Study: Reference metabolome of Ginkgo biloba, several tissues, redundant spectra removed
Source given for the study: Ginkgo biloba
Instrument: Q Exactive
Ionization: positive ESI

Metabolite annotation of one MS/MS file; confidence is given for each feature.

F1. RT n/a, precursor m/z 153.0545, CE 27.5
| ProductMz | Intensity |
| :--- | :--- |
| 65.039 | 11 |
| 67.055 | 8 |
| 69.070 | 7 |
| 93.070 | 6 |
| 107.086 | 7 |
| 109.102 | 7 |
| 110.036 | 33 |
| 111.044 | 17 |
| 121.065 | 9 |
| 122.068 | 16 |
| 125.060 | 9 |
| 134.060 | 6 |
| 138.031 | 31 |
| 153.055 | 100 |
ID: Composition C8H9O3+; not identified further. (p = 1.00).
Annotated peaks: 65.039 = C5H5+; 67.055 = C5H7+; 69.070 = C5H9+; 110.036 = C6H6O2+•; 111.044 = C6H7O2+; 125.060 = C7H9O2+; 138.031 = C7H6O3+•; 153.055 = precursor

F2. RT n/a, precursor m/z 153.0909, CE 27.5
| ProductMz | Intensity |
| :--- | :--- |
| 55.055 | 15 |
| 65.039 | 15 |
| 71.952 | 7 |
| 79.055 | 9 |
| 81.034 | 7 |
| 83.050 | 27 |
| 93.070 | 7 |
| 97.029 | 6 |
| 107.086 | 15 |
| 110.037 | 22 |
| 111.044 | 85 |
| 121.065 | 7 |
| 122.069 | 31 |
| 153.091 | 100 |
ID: C9H13O2+; most likely C9H12O2 as [M+H]+. No structure assigned. (p = 0.98).
Candidates for C9H12O2 [M+H]+, with the chance of each: CCCCc1ccc(=O)oc1 (in silico), p=12%; 6-(2-methylpropyl)pyran-2-one, CC(C)Cc1cccc(=O)o1, p=11%; 4-butylpyran-2-one, CCCCc1ccoc(=O)c1, p=4%; something else, p=73%
Annotated peaks: 55.055 = C4H7+; 65.039 = C5H5+; 79.055 = C6H7+; 81.034 = C5H5O+; 83.050 = C5H7O+; 93.070 = C7H9+; 97.029 = C5H5O2+; 107.086 = C8H11+; 110.037 = C6H6O2+•; 111.044 = C6H7O2+; 121.065 = C8H9O+; 153.091 = precursor

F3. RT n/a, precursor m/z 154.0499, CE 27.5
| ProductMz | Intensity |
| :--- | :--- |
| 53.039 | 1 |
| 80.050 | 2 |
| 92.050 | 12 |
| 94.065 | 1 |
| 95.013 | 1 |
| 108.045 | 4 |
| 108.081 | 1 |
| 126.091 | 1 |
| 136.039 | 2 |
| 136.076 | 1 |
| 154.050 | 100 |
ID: C7H8NO3+; most likely C7H7NO3 as [M+H]+. No structure assigned. (p = 0.96).
Candidates for C7H7NO3 [M+H]+, with the chance of each: 4-Hydroxy-6-methylnicotinic acid, Cc1cc(=O)c(C(=O)O)c[nH]1, p=6%; 1-methyl-4-oxopyridine-3-carboxylic acid, Cn1ccc(=O)c(C(=O)O)c1, p=5%; something else, p=89%
Annotated peaks: 53.039 = C4H5+; 80.050 = C5H6N+; 92.050 = C6H6N+; 95.013 = C5H3O2+; 108.045 = C6H6NO+; 136.039 = C7H6NO2+; 154.050 = precursor

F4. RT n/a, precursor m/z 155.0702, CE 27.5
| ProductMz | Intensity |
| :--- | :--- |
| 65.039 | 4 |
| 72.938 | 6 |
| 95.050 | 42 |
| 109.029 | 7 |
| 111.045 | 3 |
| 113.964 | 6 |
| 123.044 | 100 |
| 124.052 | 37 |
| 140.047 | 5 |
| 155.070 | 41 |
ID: C8H11O3+; most likely C8H10O3 as [M+H]+. No structure assigned. (p = 0.98).
Annotated peaks: 95.050 = C6H7O+; 109.029 = C6H5O2+; 123.044 = C7H7O2+; 124.052 = C7H8O2+•; 155.070 = precursor

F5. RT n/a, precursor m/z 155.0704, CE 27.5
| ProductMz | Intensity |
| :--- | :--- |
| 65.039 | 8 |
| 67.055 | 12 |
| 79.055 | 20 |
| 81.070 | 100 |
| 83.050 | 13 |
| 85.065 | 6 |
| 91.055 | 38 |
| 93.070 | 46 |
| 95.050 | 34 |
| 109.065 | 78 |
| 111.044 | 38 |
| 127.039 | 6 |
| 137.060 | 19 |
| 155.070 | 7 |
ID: Composition C8H11O3+; not identified further. (p = 0.99).
Annotated peaks: 65.039 = C5H5+; 67.055 = C5H7+; 79.055 = C6H7+; 81.070 = C6H9+; 83.050 = C5H7O+; 85.065 = C5H9O+; 91.055 = C7H7+; 93.070 = C7H9+; 95.050 = C6H7O+; 109.065 = C7H9O+; 111.044 = C6H7O2+; 127.039 = C6H7O3+; 137.060 = C8H9O2+; 155.070 = precursor

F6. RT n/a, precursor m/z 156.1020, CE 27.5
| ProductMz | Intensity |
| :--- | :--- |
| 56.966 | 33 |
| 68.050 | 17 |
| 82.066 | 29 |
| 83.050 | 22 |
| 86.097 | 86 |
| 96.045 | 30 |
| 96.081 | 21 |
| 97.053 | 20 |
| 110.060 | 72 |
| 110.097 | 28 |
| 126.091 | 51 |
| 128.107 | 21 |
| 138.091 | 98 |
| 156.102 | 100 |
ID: Composition C8H14NO2+; not identified further. (p = 0.99).
Annotated peaks: 68.050 = C4H6N+; 82.066 = C5H8N+; 83.050 = C5H7O+; 86.097 = C5H12N+; 96.045 = C5H6NO+; 96.081 = C6H10N+; 110.060 = C6H8NO+; 110.097 = C7H12N+; 126.091 = C7H12NO+; 128.107 = C7H14NO+; 138.091 = C8H12NO+; 156.102 = precursor

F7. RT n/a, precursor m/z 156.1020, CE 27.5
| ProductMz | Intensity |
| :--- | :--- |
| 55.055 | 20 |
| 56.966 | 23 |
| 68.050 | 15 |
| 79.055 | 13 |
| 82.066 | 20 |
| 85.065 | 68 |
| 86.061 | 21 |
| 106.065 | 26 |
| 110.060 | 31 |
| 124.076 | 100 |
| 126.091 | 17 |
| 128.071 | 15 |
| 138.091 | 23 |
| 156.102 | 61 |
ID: Composition C8H14NO2+; not identified further. (p = 0.99).
Annotated peaks: 55.055 = C4H7+; 68.050 = C4H6N+; 79.055 = C6H7+; 82.066 = C5H8N+; 85.065 = C5H9O+; 86.061 = C4H8NO+; 106.065 = C7H8N+; 110.060 = C6H8NO+; 124.076 = C7H10NO+; 126.091 = C7H12NO+; 128.071 = C6H10NO2+; 138.091 = C8H12NO+; 156.102 = precursor

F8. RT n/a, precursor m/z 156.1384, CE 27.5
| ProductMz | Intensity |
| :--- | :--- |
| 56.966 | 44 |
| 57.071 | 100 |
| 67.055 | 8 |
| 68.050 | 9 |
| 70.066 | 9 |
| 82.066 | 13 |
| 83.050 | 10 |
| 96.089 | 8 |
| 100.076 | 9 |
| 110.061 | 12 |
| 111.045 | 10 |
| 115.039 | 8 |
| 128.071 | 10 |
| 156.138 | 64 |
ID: Composition C9H18NO+; not identified further. (p = 0.97).
Annotated peaks: 57.071 = C4H9+; 67.055 = C5H7+; 68.050 = C4H6N+; 70.066 = C4H8N+; 82.066 = C5H8N+; 83.050 = C5H7O+; 100.076 = C5H10NO+; 156.138 = precursor

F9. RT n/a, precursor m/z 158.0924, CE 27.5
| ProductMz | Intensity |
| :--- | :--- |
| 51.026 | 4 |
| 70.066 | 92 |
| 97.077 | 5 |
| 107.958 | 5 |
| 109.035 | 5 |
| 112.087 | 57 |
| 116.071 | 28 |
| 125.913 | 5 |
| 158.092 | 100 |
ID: C6H12N3O2+; most likely C6H11N3O2 as [M+H]+. No structure assigned. (p = 0.95).
Candidates for C6H11N3O2 [M+H]+, with the chance of each: 2-amino-5-(cyanoamino)pentanoic acid, N#CNCCCC(N)C(=O)O, p=30%; NC1=NCCCC(C(=O)O)N1, p=23%; 2-amino-2-(propyliminomethylimino)acetic acid, CCCN=CN=C(N)C(=O)O, p=4%; something else, p=43%
Annotated peaks: 70.066 = C4H8N+; 97.077 = C5H9N2+; 112.087 = C5H10N3+; 116.071 = C5H10NO2+; 158.092 = precursor

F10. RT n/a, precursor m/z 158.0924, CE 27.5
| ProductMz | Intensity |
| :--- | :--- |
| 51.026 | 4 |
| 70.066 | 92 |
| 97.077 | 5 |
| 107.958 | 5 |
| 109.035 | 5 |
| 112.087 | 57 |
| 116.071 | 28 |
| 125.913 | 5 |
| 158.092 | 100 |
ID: C6H12N3O2+; most likely C6H11N3O2 as [M+H]+. No structure assigned. (p = 0.95).
Candidates for C6H11N3O2 [M+H]+, with the chance of each: 2-amino-5-(cyanoamino)pentanoic acid, N#CNCCCC(N)C(=O)O, p=30%; NC1=NCCCC(C(=O)O)N1, p=23%; 2-amino-2-(propyliminomethylimino)acetic acid, CCCN=CN=C(N)C(=O)O, p=4%; something else, p=43%
Annotated peaks: 70.066 = C4H8N+; 97.077 = C5H9N2+; 112.087 = C5H10N3+; 116.071 = C5H10NO2+; 158.092 = precursor

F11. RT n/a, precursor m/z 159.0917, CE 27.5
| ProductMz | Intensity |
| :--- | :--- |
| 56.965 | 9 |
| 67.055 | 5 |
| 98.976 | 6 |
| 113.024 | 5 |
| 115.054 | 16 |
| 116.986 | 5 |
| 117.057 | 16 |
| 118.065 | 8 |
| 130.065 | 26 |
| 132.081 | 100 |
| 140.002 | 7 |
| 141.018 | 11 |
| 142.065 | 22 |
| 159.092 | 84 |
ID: Composition C10H11N2+; not identified further. (p = 1.00).
Annotated peaks: 67.055 = C5H7+; 115.054 = C9H7+; 117.057 = C8H7N+•; 118.065 = C8H8N+; 130.065 = C9H8N+; 132.081 = C9H10N+; 142.065 = C10H8N+; 159.092 = precursor

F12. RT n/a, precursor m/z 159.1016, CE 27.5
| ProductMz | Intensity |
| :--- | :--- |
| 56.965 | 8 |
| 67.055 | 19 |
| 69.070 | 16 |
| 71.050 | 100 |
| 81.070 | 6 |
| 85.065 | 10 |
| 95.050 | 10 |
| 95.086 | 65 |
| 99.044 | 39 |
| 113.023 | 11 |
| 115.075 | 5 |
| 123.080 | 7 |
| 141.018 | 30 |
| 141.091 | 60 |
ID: C8H15O3+; most likely C8H14O3 as [M+H]+. No structure assigned. (p = 0.96).
Annotated peaks: 67.055 = C5H7+; 69.070 = C5H9+; 71.050 = C4H7O+; 81.070 = C6H9+; 85.065 = C5H9O+; 95.050 = C6H7O+; 95.086 = C7H11+; 99.044 = C5H7O2+; 115.075 = C6H11O2+; 123.080 = C8H11O+; 141.091 = C8H13O2+

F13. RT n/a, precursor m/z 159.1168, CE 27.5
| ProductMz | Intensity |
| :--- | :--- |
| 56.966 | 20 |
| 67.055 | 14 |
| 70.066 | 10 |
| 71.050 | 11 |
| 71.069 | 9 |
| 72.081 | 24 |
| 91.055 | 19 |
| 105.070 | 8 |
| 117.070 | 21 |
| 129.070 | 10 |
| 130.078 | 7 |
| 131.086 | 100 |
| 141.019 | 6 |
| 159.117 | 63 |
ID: Composition C12H15+; not identified further. (p = 0.92).
Annotated peaks: 67.055 = C5H7+; 91.055 = C7H7+; 105.070 = C8H9+; 117.070 = C9H9+; 129.070 = C10H9+; 131.086 = C10H11+; 159.117 = precursor

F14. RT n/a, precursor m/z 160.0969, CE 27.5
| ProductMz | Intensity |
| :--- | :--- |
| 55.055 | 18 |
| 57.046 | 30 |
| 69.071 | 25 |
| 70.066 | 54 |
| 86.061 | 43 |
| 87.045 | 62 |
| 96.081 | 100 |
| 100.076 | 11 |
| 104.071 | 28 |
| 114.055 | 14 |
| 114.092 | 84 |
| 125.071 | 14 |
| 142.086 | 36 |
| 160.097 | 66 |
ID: C7H14NO3+; most likely C7H13NO3 as [M+H]+. No structure assigned. (p = 0.92).
Annotated peaks: 55.055 = C4H7+; 69.071 = C5H9+; 70.066 = C4H8N+; 86.061 = C4H8NO+; 87.045 = C4H7O2+; 96.081 = C6H10N+; 100.076 = C5H10NO+; 104.071 = C4H10NO2+; 114.055 = C5H8NO2+; 114.092 = C6H12NO+; 142.086 = C7H12NO2+; 160.097 = precursor

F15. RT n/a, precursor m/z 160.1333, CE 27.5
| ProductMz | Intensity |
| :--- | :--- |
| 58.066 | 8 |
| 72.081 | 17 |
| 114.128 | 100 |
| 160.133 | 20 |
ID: Composition C8H18NO2+; not identified further. (p = 1.00).
Annotated peaks: 58.066 = C3H8N+; 72.081 = C4H10N+; 114.128 = C7H16N+; 160.133 = precursor

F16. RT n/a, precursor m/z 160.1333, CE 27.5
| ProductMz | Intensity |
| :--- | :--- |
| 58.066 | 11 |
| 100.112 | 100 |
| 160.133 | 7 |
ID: Composition C8H18NO2+; not identified further. (p = 1.00).
Annotated peaks: 58.066 = C3H8N+; 100.112 = C6H14N+; 160.133 = precursor

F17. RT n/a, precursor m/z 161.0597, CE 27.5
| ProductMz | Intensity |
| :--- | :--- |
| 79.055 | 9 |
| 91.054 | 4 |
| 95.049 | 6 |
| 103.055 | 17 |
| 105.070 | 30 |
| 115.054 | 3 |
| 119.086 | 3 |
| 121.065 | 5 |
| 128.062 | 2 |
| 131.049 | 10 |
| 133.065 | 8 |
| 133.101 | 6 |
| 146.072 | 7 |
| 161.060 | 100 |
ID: Composition C10H9O2+; not identified further. (p = 1.00).
Annotated peaks: 79.055 = C6H7+; 91.054 = C7H7+; 95.049 = C6H7O+; 103.055 = C8H7+; 105.070 = C8H9+; 115.054 = C9H7+; 131.049 = C9H7O+; 133.065 = C9H9O+; 161.060 = precursor

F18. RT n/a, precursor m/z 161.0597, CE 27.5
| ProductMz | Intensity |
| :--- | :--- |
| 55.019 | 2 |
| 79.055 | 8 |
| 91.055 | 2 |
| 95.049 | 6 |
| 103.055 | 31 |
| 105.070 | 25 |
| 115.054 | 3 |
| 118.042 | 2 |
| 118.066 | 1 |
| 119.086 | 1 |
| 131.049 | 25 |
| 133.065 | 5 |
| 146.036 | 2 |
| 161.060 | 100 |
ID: Composition C10H9O2+; not identified further. (p = 1.00).
Annotated peaks: 55.019 = C3H3O+; 79.055 = C6H7+; 91.055 = C7H7+; 95.049 = C6H7O+; 103.055 = C8H7+; 105.070 = C8H9+; 115.054 = C9H7+; 131.049 = C9H7O+; 133.065 = C9H9O+; 161.060 = precursor

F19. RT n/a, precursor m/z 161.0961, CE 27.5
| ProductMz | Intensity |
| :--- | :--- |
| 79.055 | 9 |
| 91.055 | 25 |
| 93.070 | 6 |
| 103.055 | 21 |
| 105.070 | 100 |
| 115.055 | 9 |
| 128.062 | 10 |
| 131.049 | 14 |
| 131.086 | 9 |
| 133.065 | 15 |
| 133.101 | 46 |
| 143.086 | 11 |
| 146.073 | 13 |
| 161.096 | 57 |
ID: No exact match. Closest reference: 4-Phenyl-3-buten-2-one, CC(=O)C=Cc1ccccc1 ([M+H]+ 147.0804), shifted by +14.0157 (+CH2). That gives C11H12O ([M+H]+). Reads as one more CH2 (methylated form or homolog). The link is tentative.
Annotated peaks: 79.055 = C6H7+; 91.055 = C7H7+; 93.070 = C7H9+; 103.055 = C8H7+; 105.070 = C8H9+; 115.055 = C9H7+; 128.062 = C10H8+•; 131.049 = C9H7O+; 131.086 = C10H11+; 133.101 = C10H13+; 143.086 = C11H11+; 146.073 = C10H10O+•; 161.096 = precursor

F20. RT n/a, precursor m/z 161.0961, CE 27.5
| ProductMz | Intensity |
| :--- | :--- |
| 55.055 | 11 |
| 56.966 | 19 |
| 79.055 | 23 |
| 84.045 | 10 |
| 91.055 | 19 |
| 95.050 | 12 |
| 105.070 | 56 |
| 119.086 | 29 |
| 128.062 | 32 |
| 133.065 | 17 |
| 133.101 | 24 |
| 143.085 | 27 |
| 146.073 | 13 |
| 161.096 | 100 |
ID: Composition C11H13O+; not identified further. (p = 1.00).
Annotated peaks: 55.055 = C4H7+; 79.055 = C6H7+; 91.055 = C7H7+; 95.050 = C6H7O+; 105.070 = C8H9+; 119.086 = C9H11+; 128.062 = C10H8+•; 133.065 = C9H9O+; 133.101 = C10H13+; 143.085 = C11H11+; 146.073 = C10H10O+•; 161.096 = precursor

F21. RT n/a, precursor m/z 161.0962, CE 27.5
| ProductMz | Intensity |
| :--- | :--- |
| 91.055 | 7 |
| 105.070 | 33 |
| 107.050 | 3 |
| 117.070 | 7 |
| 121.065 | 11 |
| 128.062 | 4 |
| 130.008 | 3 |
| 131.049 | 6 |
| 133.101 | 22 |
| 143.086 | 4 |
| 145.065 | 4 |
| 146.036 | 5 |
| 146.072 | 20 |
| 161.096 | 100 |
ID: Composition C11H13O+; not identified further. (p = 1.00).
Candidates, with the chance of each: 2,8-dimethyl-3,4-dihydro-2H-chromen-4-ol, Cc1cccc2c1OC(C)CC2O as [M+H-H2O]+, p=4%; 2,6-dimethyl-2H-chromene, Cc1ccc2c(c1)C=CC(C)O2 as [M+H]+, p=3%; 2,7-dimethyl-2H-chromene, Cc1ccc2c(c1)OC(C)C=C2 as [M+H]+, p=3%; Cc1ccc2c(c1)C(O)C(C)CO2 as [M+H-H2O]+ (in silico), p=3%; something else, p=87%
Annotated peaks: 91.055 = C7H7+; 105.070 = C8H9+; 107.050 = C7H7O+; 117.070 = C9H9+; 121.065 = C8H9O+; 128.062 = C10H8+•; 131.049 = C9H7O+; 133.101 = C10H13+; 143.086 = C11H11+; 145.065 = C10H9O+; 146.072 = C10H10O+•; 161.096 = precursor

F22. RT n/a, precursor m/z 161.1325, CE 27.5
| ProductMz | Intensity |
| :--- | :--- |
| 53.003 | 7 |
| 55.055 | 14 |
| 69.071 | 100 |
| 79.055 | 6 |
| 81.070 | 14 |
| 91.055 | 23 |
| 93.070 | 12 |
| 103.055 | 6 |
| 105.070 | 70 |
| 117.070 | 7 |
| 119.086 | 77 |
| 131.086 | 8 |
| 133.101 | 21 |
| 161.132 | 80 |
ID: Composition C12H17+; not identified further. (p = 0.99).
Annotated peaks: 55.055 = C4H7+; 69.071 = C5H9+; 79.055 = C6H7+; 81.070 = C6H9+; 91.055 = C7H7+; 93.070 = C7H9+; 103.055 = C8H7+; 105.070 = C8H9+; 117.070 = C9H9+; 119.086 = C9H11+; 131.086 = C10H11+; 133.101 = C10H13+; 161.132 = precursor

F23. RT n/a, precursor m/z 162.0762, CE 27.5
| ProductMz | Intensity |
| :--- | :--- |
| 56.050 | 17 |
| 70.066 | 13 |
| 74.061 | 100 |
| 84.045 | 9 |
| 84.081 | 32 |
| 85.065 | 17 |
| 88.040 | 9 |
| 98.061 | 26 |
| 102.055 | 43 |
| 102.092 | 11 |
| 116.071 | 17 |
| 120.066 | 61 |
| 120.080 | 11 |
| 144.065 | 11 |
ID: C6H12NO4+; most likely C6H11NO4 as [M+H]+. No structure assigned. (p = 0.93).
Candidates for C6H11NO4 [M+H]+, with the chance of each: N-acetyl-threonine, CC(=O)NC(C(=O)O)C(C)O, p=15%; something else, p=85%
Annotated peaks: 56.050 = C3H6N+; 70.066 = C4H8N+; 74.061 = C3H8NO+; 84.045 = C4H6NO+; 84.081 = C5H10N+; 85.065 = C5H9O+; 88.040 = C3H6NO2+; 98.061 = C5H8NO+; 102.055 = C4H8NO2+; 116.071 = C5H10NO2+; 120.066 = C4H10NO3+; 144.065 = C6H10NO3+

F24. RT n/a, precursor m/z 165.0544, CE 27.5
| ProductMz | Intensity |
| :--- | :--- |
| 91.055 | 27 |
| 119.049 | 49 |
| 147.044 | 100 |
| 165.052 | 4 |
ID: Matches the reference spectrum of p-coumaric acid. Formula C9H8O3, ion [M+H]+, structure c1cc(O)ccc1C=CC(=O)O. The isomer 3-hydroxycinnamic acid (O=C(O)C=Cc1cccc(O)c1) fits about as well.
Annotated peaks: 91.055 = C7H7+; 119.049 = C8H7O+; 147.044 = C9H7O2+

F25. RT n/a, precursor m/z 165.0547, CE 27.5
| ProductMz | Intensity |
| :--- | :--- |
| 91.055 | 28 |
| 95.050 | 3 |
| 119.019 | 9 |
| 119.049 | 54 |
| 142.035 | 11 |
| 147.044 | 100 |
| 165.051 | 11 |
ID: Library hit: p-coumaric acid; C9H8O3; [M+H]+; O=C(O)C=Cc1ccc(O)cc1. Could also be 3-hydroxycinnamic acid (O=C(O)C=Cc1cccc(O)c1).
Annotated peaks: 91.055 = C7H7+; 95.050 = C6H7O+; 119.049 = C8H7O+; 147.044 = C9H7O2+

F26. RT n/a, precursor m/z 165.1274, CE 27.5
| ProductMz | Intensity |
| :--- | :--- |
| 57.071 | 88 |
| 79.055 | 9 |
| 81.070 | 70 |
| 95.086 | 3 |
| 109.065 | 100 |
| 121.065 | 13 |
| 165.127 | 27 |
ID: C11H17O+; most likely C11H16O as [M+H]+. No structure assigned. (p = 0.94).
Annotated peaks: 57.071 = C4H9+; 79.055 = C6H7+; 81.070 = C6H9+; 109.065 = C7H9O+; 121.065 = C8H9O+; 165.127 = precursor

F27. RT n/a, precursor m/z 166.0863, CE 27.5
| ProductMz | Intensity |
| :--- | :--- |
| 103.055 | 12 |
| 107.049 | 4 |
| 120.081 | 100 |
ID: C9H11NO2, seen as [M+H]+. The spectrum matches Phenylalanine, NC(Cc1ccccc1)C(=O)O (MSI level 2).
Annotated peaks: 103.055 = C8H7+; 107.049 = C7H7O+; 120.081 = C8H10N+

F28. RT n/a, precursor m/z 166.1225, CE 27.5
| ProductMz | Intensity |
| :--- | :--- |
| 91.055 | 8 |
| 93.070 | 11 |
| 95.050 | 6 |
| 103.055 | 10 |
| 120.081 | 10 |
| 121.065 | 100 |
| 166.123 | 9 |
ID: Composition C10H16NO+; not identified further. (p = 1.00).
Annotated peaks: 91.055 = C7H7+; 93.070 = C7H9+; 95.050 = C6H7O+; 103.055 = C8H7+; 120.081 = C8H10N+; 121.065 = C8H9O+; 166.123 = precursor

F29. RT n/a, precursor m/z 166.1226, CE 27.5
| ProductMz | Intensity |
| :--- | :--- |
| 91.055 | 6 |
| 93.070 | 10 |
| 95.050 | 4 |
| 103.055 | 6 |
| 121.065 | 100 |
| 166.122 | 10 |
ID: Composition C10H16NO+; not identified further. (p = 1.00).
Annotated peaks: 91.055 = C7H7+; 93.070 = C7H9+; 103.055 = C8H7+; 121.065 = C8H9O+; 166.122 = precursor

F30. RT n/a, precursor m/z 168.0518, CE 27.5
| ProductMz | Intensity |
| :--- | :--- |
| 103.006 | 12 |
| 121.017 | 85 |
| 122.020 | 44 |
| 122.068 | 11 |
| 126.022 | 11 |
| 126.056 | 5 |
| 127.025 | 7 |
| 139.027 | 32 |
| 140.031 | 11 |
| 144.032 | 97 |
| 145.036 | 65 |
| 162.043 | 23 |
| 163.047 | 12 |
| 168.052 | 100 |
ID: Unknown.

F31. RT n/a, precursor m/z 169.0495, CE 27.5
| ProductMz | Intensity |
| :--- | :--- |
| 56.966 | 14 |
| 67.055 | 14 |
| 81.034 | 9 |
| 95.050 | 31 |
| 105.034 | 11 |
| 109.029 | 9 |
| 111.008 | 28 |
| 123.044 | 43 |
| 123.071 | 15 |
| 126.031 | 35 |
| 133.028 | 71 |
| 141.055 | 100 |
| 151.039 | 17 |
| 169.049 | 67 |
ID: Composition C8H9O4+; not identified further. (p = 1.00).
Annotated peaks: 67.055 = C5H7+; 81.034 = C5H5O+; 95.050 = C6H7O+; 105.034 = C7H5O+; 109.029 = C6H5O2+; 111.008 = C5H3O3+; 123.044 = C7H7O2+; 126.031 = C6H6O3+•; 133.028 = C8H5O2+; 141.055 = C7H9O3+; 151.039 = C8H7O3+; 169.049 = precursor

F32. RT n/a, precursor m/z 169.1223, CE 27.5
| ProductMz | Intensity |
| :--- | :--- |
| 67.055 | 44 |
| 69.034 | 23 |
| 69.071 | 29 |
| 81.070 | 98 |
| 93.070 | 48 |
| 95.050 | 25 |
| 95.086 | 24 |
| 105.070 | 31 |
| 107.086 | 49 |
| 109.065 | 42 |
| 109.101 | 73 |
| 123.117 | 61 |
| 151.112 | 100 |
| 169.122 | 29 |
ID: Composition C10H17O2+; not identified further. (p = 1.00).
Annotated peaks: 67.055 = C5H7+; 69.034 = C4H5O+; 69.071 = C5H9+; 81.070 = C6H9+; 93.070 = C7H9+; 95.050 = C6H7O+; 95.086 = C7H11+; 105.070 = C8H9+; 107.086 = C8H11+; 109.065 = C7H9O+; 109.101 = C8H13+; 123.117 = C9H15+; 151.112 = C10H15O+; 169.122 = precursor

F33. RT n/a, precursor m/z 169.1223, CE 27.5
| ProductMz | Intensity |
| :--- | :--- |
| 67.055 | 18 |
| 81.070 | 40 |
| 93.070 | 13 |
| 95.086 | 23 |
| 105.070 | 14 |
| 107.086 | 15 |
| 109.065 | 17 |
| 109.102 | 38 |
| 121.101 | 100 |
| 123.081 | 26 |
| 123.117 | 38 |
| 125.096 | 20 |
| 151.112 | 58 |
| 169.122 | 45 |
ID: Composition C10H17O2+; not identified further. (p = 1.00).
Annotated peaks: 67.055 = C5H7+; 81.070 = C6H9+; 93.070 = C7H9+; 95.086 = C7H11+; 105.070 = C8H9+; 107.086 = C8H11+; 109.065 = C7H9O+; 109.102 = C8H13+; 121.101 = C9H13+; 123.081 = C8H11O+; 123.117 = C9H15+; 125.096 = C8H13O+; 151.112 = C10H15O+; 169.122 = precursor
